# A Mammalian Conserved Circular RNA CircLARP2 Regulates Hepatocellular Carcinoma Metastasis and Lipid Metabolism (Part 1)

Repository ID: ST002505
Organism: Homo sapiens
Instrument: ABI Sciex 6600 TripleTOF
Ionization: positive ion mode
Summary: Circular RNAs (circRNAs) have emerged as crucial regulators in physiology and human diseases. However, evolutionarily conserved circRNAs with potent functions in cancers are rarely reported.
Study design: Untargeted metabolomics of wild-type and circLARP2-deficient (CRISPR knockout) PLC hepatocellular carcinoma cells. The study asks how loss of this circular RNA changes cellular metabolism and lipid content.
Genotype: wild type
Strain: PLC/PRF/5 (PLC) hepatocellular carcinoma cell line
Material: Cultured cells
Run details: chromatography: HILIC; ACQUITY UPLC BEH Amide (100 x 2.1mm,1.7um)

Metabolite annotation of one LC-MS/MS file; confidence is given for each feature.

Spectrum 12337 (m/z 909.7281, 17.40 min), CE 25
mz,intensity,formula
81.0703,511,C6H9+
83.0860,321,C6H11+
85.1016,318,C6H13+
93.0702,233,C7H9+
95.0858,584,C7H11+
97.1015,288,C7H13+
109.1012,444,C8H13+
121.1012,373,C9H13+
123.1169,230,C9H15+
135.1167,281,C10H15+
289.2524,547,C20H33O+
315.2679,564,C22H35O+
339.2896,467,C21H39O3+
553.4973,309,C38H65O2+
577.5177,367,C37H69O4+
603.5345,418,C39H71O4+
627.5336,999,C41H71O4+
650.5253,223,
651.5247,493,
652.5292,391,
653.5482,294,C38H78KO5+
891.7791,302,
Annotation: Best ion formula, uncertain: C56H102KO6+.

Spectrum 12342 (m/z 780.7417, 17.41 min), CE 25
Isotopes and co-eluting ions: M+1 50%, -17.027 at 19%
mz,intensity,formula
81.0702,53,C6H9+
83.0861,96,C6H11+
85.1016,588,C6H13+
95.0859,82,C7H11+
97.1014,125,C7H13+
99.1171,138,C7H15+
109.1017,67,C8H13+
111.1169,61,C8H15+
113.1324,69,C8H17+
127.1482,45,C9H19+
184.0730,63,
211.2051,49,C14H27O+
481.4612,376,C31H61O3+
495.4369,75,
507.4770,803,C33H63O3+
509.4928,604,C33H65O3+
521.4551,346,
535.5078,999,C35H67O3+
537.5236,75,C35H69O3+
563.5373,129,
577.5191,165,
Annotation: Likely formula C49H94O5 ([M+NH4]+, ion C49H98NO5+). Class: Glycerolipids. (p = 0.96)

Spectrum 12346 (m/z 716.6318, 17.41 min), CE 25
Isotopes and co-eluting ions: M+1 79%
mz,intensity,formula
95.0858,44,C7H11+
109.1012,57,C8H13+
135.1167,106,C10H15+
147.1165,123,C11H15+
149.1323,51,C11H17+
161.1321,133,C12H17+
175.1479,66,C13H19+
184.0729,112,
189.1634,47,C14H21+
203.1792,40,C15H23+
215.1793,43,C16H23+
233.2264,45,C17H29+
243.2103,69,C18H27+
259.2414,42,C19H31+
287.2723,41,
369.3508,999,C27H45+
Annotation: Lipid: CE 22:5 (C49H78O2, [M+NH4]+).
